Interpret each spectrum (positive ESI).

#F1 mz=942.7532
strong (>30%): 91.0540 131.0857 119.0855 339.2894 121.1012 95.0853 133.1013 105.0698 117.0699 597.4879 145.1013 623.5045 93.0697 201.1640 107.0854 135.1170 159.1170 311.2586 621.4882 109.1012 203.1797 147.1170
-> C61H100NO6+; most likely C61H96O6 as [M+NH4]+. No structure assigned. Estimated probability 0.98. Observed at 1578 s.
Fragment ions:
91.0540 C7H7+
93.0697 C7H9+
95.0853 C7H11+
105.0698 C8H9+
107.0854 C8H11+
109.1012 C8H13+
117.0699 C9H9+
119.0855 C9H11+
121.1012 C9H13+
131.0857 C10H11+
133.1013 C10H13+
135.1170 C10H15+
145.1013 C11H13+
147.1170 C11H15+
159.1170 C12H15+
201.1640 C15H21+
203.1797 C15H23+
311.2586 C19H35O3+
339.2894 C21H39O3+
597.4879 C39H65O4+
621.4882 C41H65O4+
623.5045 C41H67O4+

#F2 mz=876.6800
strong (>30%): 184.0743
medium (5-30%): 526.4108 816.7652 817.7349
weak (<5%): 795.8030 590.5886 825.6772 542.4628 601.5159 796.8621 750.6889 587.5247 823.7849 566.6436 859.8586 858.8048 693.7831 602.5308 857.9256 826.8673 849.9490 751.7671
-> Lipid: PC O-44:6 (C52H94NO7P, [M+H]+). Observed at 1421 s.
Fragment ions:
184.0743 C5H15NO4P+
590.5886 C39H76NO2+

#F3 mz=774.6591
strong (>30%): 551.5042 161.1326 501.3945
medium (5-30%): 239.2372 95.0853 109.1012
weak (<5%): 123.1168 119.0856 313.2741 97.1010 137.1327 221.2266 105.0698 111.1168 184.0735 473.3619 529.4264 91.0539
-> C48H88NO6+; most likely C48H84O6 as [M+NH4]+. No structure assigned. Estimated probability 1.00. Observed at 1565 s.
Fragment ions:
95.0853 C7H11+
109.1012 C8H13+
119.0856 C9H11+
123.1168 C9H15+
161.1326 C12H17+
239.2372 C16H31O+
501.3945 C32H53O4+
551.5042 C35H67O4+
Ranked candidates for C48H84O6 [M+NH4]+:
CCCCCCCCCCCCCCCC(=O)OCC(COC(=O)CCCCCCCCCCCCCCC)OC(=O)C(C)c1ccc(CC(C)C)cc1, p=30%
CCCCCCCCCCCCCCCC(=O)OCC(COC(=O)C(C)c1ccc(CC(C)C)cc1)OC(=O)CCCCCCCCCCCCCCC (in silico), p=3%
not listed, p=67%

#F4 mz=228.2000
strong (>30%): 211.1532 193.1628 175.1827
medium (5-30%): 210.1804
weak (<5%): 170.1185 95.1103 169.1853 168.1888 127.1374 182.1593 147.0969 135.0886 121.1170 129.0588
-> No annotation. Observed at 594 s.

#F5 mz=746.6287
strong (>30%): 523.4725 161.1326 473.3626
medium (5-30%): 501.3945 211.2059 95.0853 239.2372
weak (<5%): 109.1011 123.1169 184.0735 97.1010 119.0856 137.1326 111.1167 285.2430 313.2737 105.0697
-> C46H84NO6+; most likely C46H80O6 as [M+NH4]+. No structure assigned. Estimated probability 0.95. Observed at 1525 s.
Fragment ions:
95.0853 C7H11+
109.1011 C8H13+
161.1326 C12H17+
211.2059 C14H27O+
239.2372 C16H31O+
473.3626 C30H49O4+
501.3945 C32H53O4+
523.4725 C33H63O4+
Ranked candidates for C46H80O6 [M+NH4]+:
CCCCCCCCCCCCCCCC(=O)OCC(COC(=O)CCCCCCCCCCCCC)OC(=O)C(C)c1ccc(CC(C)C)cc1 (in silico), p=15%
CCCCCCCCCCCCCCCC(=O)OCC(COC(=O)C(C)c1ccc(CC(C)C)cc1)OC(=O)CCCCCCCCCCCCC (in silico), p=4%
not listed, p=81%

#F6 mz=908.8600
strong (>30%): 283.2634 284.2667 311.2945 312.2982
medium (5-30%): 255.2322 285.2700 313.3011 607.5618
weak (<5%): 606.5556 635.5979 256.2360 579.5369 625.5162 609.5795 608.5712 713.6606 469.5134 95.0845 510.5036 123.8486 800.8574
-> C57H114NO6+; most likely C57H110O6 as [M+NH4]+. No structure assigned. Estimated probability 0.98. Observed at 1780 s.
Fragment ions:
255.2322 C16H31O2+
283.2634 C18H35O2+
311.2945 C20H39O2+

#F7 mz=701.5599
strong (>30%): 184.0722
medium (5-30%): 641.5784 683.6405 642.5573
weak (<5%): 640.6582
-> SM 34:2;O2, C39H77N2O6P, [M+H]+; sphingomyelin by its class-specific fragments. Observed at 1010 s.
Fragment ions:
642.5573 C38H77NO4P+ (CHNO2 lost)

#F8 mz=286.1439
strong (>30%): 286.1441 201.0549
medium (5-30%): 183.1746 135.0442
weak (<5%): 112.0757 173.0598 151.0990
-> Composition C17H20NO3+; not identified further. Likely class: Benzodioxoles. Estimated probability 1.00. Observed at 228 s.
Fragment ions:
112.0757 C6H10NO+
135.0442 C8H7O2+
201.0549 C12H9O3+ (C5H11N lost)
286.1441 C17H20NO3+ (precursor)

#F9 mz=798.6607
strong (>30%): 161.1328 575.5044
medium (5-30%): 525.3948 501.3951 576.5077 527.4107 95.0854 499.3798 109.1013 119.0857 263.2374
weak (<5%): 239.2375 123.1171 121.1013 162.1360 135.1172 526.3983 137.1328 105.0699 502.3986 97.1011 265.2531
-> Ion formula probably C50H88NO6+. Observed at 1530 s.
Fragment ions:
95.0854 C7H11+
109.1013 C8H13+
119.0857 C9H11+
123.1171 C9H15+
161.1328 C12H17+
239.2375 C16H31O+
263.2374 C18H31O+
499.3798 C32H51O4+
501.3951 C32H53O4+
525.3948 C34H53O4+
527.4107 C34H55O4+
575.5044 C37H67O4+

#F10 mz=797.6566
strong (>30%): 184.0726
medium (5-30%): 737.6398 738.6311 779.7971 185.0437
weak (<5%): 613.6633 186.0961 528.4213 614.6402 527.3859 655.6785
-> Formula only (level 4): ion C46H90N2O6P+; adduct uncertain. Observed at 1287 s.
Fragment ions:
184.0726 C5H15NO4P+

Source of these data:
Organism: Homo sapiens
Acquired on: LTQ Velos ETD
Clinical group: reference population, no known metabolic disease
Method: LC-MS/MS lipidomics positive mode
Material: blood plasma
Dataset: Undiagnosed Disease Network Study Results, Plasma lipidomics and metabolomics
